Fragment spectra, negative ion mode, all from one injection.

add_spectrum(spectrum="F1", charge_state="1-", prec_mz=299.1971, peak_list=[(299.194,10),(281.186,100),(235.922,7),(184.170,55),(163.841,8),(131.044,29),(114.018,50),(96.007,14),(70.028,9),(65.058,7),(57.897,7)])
Composition C15H27N2O4-; not identified further.
Assigned peaks: m/z 184.170 C11H22NO-; m/z 281.186 C15H25N2O3- loss of H2O; m/z 299.194 C15H27N2O4- (precursor)

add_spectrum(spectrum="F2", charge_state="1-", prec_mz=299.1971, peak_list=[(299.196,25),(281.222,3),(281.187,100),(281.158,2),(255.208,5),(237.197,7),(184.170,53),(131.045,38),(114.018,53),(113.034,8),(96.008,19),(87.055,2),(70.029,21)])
Composition C15H27N2O4-; not identified further.
Assigned peaks: m/z 184.170 C11H22NO-; m/z 237.197 C14H25N2O- loss of CH2O3; m/z 255.208 C14H27N2O2- loss of CO2; m/z 281.187 C15H25N2O3- loss of H2O; m/z 299.196 C15H27N2O4- (precursor)

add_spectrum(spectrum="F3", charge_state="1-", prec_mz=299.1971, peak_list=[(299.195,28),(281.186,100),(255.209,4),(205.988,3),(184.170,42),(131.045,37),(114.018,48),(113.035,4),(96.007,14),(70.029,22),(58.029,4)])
Composition C15H27N2O4-; not identified further. Class: Carboxylic acids and derivatives.
Assigned peaks: m/z 184.170 C11H22NO-; m/z 281.186 C15H25N2O3- loss of H2O; m/z 299.195 C15H27N2O4- (precursor)

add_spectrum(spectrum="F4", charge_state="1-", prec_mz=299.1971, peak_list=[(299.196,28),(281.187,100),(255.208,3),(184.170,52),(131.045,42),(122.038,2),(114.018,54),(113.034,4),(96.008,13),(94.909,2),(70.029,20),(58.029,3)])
Composition C15H27N2O4-; not identified further. Class: Carboxylic acids and derivatives.
Assigned peaks: m/z 184.170 C11H22NO-; m/z 281.187 C15H25N2O3- loss of H2O; m/z 299.196 C15H27N2O4- (precursor)

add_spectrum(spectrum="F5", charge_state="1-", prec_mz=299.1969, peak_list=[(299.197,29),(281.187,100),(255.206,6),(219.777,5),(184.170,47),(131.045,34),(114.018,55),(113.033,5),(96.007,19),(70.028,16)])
Composition C15H27N2O4-; not identified further. Class: Carboxylic acids and derivatives.
Assigned peaks: m/z 184.170 C11H22NO-; m/z 281.187 C15H25N2O3- loss of H2O; m/z 299.197 C15H27N2O4- (precursor)

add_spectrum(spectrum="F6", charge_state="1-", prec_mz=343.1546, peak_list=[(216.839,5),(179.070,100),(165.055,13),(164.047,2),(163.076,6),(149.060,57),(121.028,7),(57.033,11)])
C20H23O5-; most likely C20H24O5 as [M-H]-. No structure assigned. Class: Diarylheptanoids.
Possible structures for C20H24O5 [M-H]- (probability): COc1cc(CCC(O)CC(=O)CCc2ccc(O)cc2)ccc1O: 45%; not listed: 55%
Assigned peaks: m/z 163.076 C10H11O2-; m/z 165.055 C9H9O3-; m/z 179.070 C10H11O3-

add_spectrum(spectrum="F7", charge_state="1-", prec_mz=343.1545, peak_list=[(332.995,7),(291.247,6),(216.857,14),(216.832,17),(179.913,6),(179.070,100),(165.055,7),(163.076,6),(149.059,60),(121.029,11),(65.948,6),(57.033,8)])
C20H23O5-; most likely C20H24O5 as [M-H]-. No structure assigned. Class: Diarylheptanoids.
Possible structures for C20H24O5 [M-H]- (probability): COc1cc(CCC(O)CC(=O)CCc2ccc(O)cc2)ccc1O: 45%; not listed: 55%
Assigned peaks: m/z 121.029 C7H5O2-; m/z 163.076 C10H11O2-; m/z 179.070 C10H11O3-

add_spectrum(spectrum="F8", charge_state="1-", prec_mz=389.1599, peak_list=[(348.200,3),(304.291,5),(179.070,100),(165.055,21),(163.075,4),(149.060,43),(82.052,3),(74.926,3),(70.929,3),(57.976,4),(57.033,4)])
Composition C21H25O7-; not identified further.
Assigned peaks: m/z 179.070 C10H11O3-

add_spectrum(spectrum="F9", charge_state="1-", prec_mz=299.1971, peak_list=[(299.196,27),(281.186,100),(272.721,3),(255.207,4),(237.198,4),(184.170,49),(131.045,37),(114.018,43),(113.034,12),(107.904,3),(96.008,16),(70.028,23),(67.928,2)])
Composition C15H27N2O4-; not identified further. Class: Carboxylic acids and derivatives.
Assigned peaks: m/z 184.170 C11H22NO-; m/z 237.198 C14H25N2O- loss of CH2O3; m/z 281.186 C15H25N2O3- loss of H2O; m/z 299.196 C15H27N2O4- (precursor)

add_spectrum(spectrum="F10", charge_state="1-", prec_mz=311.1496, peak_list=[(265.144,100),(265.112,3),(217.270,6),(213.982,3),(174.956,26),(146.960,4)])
Composition C16H23O6-; not identified further.
Assigned peaks: m/z 265.144 C15H21O4- loss of CH2O2
